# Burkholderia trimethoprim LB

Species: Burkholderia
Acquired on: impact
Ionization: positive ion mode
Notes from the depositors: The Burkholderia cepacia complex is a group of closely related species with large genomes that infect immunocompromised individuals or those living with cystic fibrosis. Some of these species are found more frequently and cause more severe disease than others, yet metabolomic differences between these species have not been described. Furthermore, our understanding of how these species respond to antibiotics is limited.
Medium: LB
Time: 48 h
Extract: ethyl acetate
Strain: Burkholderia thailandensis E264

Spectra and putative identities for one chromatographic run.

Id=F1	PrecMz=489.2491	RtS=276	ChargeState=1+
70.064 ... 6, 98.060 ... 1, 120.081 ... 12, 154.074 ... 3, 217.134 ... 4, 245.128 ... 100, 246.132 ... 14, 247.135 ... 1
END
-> Composition C28H33N4O4+; not identified further. Likely class: Carboxylic acids and derivatives. Confidence 1.00.
Peak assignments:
120.081: C8H10N+
245.128: C14H17N2O2+

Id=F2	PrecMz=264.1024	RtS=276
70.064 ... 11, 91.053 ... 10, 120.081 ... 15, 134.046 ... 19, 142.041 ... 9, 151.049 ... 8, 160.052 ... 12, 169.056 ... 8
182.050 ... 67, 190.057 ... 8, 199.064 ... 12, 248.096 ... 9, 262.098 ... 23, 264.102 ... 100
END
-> Unassigned.

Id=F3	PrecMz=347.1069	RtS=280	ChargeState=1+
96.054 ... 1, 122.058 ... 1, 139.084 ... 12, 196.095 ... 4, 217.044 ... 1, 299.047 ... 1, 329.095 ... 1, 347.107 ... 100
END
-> Formula only (level 4): C11H20N2O9, [M+Na]+.
Peak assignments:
122.058: C5H9NNaO+
139.084: C5H12N2NaO+
196.095: C8H15NNaO3+
217.044: C5H10N2NaO6+
347.107: C11H20N2NaO9+ (precursor)

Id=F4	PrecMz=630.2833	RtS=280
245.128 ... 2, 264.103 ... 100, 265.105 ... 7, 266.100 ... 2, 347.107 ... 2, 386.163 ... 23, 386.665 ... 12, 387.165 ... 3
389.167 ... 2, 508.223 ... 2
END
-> No annotation.

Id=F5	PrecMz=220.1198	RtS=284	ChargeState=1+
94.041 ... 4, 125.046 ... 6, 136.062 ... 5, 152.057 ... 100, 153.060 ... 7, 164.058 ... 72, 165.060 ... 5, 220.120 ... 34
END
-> Ion C10H14N5O+, likely [M+H]+ of C10H13N5O; structure open. Confidence 0.99.
Structure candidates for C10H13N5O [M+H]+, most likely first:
8-oxo-isopentenyladenine, CC(C)=CCNc1ncnc2[nH]c(=O)[nH]c12: 42%
6-(3-methylbut-2-enylimino)-3,5-dihydropurin-2-one, CC(C)=CCN=C1NC(=O)NC2=NC=NC21: 18%
none of these: 40%
Peak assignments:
94.041: C4H4N3+
125.046: C4H5N4O+ (C6H9N lost)
136.062: C5H6N5+ (C5H8O lost)
152.057: C5H6N5O+ (C5H8 lost)
164.058: C6H6N5O+ (C4H8 lost)
220.120: C10H14N5O+ (precursor)

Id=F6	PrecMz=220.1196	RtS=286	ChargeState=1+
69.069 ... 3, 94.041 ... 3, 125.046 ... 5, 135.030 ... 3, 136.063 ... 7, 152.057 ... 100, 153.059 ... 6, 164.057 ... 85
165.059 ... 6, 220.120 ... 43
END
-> Composition C10H14N5O+; not identified further. Confidence 1.00.
Peak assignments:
125.046: C4H5N4O+ (C6H9N lost)
136.063: C5H6N5+ (C5H8O lost)
152.057: C5H6N5O+ (C5H8 lost)
164.057: C6H6N5O+ (C4H8 lost)
220.120: C10H14N5O+ (precursor)

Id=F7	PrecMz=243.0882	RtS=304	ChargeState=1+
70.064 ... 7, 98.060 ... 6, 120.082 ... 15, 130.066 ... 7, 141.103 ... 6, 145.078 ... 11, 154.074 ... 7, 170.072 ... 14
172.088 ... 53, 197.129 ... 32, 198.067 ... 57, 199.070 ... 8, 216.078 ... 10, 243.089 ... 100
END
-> C12H10N4O2, seen as [M+H]+; assigned to lumichrome, Cc1cc2nc3[nH]c(=O)[nH]c(=O)c3nc2cc1C. Confidence 0.96.
Structure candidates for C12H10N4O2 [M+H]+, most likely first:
lumichrome, Cc1cc2nc3[nH]c(=O)[nH]c(=O)c3nc2cc1C: 96%
none of these: 4%
Peak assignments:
130.066: C9H8N+
170.072: C10H8N3+ (C2H3NO2 lost)
172.088: C10H10N3+ (C2HNO2 lost)
198.067: C11H8N3O+ (CH3NO lost)
216.078: C11H10N3O2+ (HCN lost)
243.089: C12H11N4O2+ (precursor)

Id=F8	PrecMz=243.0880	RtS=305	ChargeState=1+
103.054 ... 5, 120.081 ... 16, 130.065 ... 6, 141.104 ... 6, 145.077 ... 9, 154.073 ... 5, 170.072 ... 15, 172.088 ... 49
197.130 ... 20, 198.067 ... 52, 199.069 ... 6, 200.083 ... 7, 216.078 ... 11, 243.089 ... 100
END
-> C12H10N4O2, seen as [M+H]+; assigned to lumichrome, Cc1cc2nc3[nH]c(=O)[nH]c(=O)c3nc2cc1C. Confidence 0.96.
Structure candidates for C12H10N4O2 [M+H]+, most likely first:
lumichrome, Cc1cc2nc3[nH]c(=O)[nH]c(=O)c3nc2cc1C: 96%
none of these: 4%
Peak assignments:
103.054: C8H7+
130.065: C9H8N+
145.077: C9H9N2+ (C3H2N2O2 lost)
170.072: C10H8N3+ (C2H3NO2 lost)
172.088: C10H10N3+ (C2HNO2 lost)
198.067: C11H8N3O+ (CH3NO lost)
200.083: C11H10N3O+ (HNCO lost)
216.078: C11H10N3O2+ (HCN lost)
243.089: C12H11N4O2+ (precursor)

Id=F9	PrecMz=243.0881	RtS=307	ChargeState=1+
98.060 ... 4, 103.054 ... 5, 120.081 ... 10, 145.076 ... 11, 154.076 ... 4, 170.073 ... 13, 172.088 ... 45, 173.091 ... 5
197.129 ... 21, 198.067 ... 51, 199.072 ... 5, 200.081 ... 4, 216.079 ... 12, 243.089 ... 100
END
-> C12H10N4O2, seen as [M+H]+; assigned to lumichrome, Cc1cc2nc3[nH]c(=O)[nH]c(=O)c3nc2cc1C. Confidence 0.96.
Structure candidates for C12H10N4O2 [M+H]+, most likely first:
lumichrome, Cc1cc2nc3[nH]c(=O)[nH]c(=O)c3nc2cc1C: 96%
none of these: 4%
Peak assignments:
103.054: C8H7+
145.076: C9H9N2+ (C3H2N2O2 lost)
170.073: C10H8N3+ (C2H3NO2 lost)
172.088: C10H10N3+ (C2HNO2 lost)
198.067: C11H8N3O+ (CH3NO lost)
243.089: C12H11N4O2+ (precursor)

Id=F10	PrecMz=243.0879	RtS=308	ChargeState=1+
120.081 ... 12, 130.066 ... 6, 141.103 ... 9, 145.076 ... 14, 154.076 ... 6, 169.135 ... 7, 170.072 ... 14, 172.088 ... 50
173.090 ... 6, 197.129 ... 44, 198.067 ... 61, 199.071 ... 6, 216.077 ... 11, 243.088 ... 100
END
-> C12H10N4O2, seen as [M+H]+; assigned to lumichrome, Cc1cc2nc3[nH]c(=O)[nH]c(=O)c3nc2cc1C. Confidence 0.96.
Structure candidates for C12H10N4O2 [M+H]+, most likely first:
lumichrome, Cc1cc2nc3[nH]c(=O)[nH]c(=O)c3nc2cc1C: 96%
none of these: 4%
Peak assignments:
130.066: C9H8N+
145.076: C9H9N2+ (C3H2N2O2 lost)
170.072: C10H8N3+ (C2H3NO2 lost)
172.088: C10H10N3+ (C2HNO2 lost)
198.067: C11H8N3O+ (CH3NO lost)
216.077: C11H10N3O2+ (HCN lost)
243.088: C12H11N4O2+ (precursor)

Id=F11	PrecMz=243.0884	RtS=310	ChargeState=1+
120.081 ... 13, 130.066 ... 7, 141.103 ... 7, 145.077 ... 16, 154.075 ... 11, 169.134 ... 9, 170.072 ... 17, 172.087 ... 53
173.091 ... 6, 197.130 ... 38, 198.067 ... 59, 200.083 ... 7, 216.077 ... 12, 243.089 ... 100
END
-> C12H10N4O2, seen as [M+H]+; assigned to lumichrome, Cc1cc2nc3[nH]c(=O)[nH]c(=O)c3nc2cc1C. Confidence 0.96.
Structure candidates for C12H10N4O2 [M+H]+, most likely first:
lumichrome, Cc1cc2nc3[nH]c(=O)[nH]c(=O)c3nc2cc1C: 96%
none of these: 4%
Peak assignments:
130.066: C9H8N+
145.077: C9H9N2+ (C3H2N2O2 lost)
170.072: C10H8N3+ (C2H3NO2 lost)
172.087: C10H10N3+ (C2HNO2 lost)
198.067: C11H8N3O+ (CH3NO lost)
200.083: C11H10N3O+ (HNCO lost)
216.077: C11H10N3O2+ (HCN lost)
243.089: C12H11N4O2+ (precursor)

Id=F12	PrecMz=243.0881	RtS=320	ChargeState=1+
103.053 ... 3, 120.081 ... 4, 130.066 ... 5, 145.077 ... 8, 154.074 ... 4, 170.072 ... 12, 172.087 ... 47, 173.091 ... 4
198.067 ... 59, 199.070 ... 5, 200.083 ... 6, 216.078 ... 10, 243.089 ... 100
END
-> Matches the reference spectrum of lumichrome. Formula C12H10N4O2, ion [M+H]+, structure Cc1cc2nc3[nH]c(=O)[nH]c(=O)c3nc2cc1C.
Peak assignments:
130.066: C9H8N+
145.077: C9H9N2+ (C3H2N2O2 lost)
170.072: C10H8N3+ (C2H3NO2 lost)
172.087: C10H10N3+ (C2HNO2 lost)
198.067: C11H8N3O+ (CH3NO lost)
216.078: C11H10N3O2+ (HCN lost)
243.089: C12H11N4O2+ (precursor)
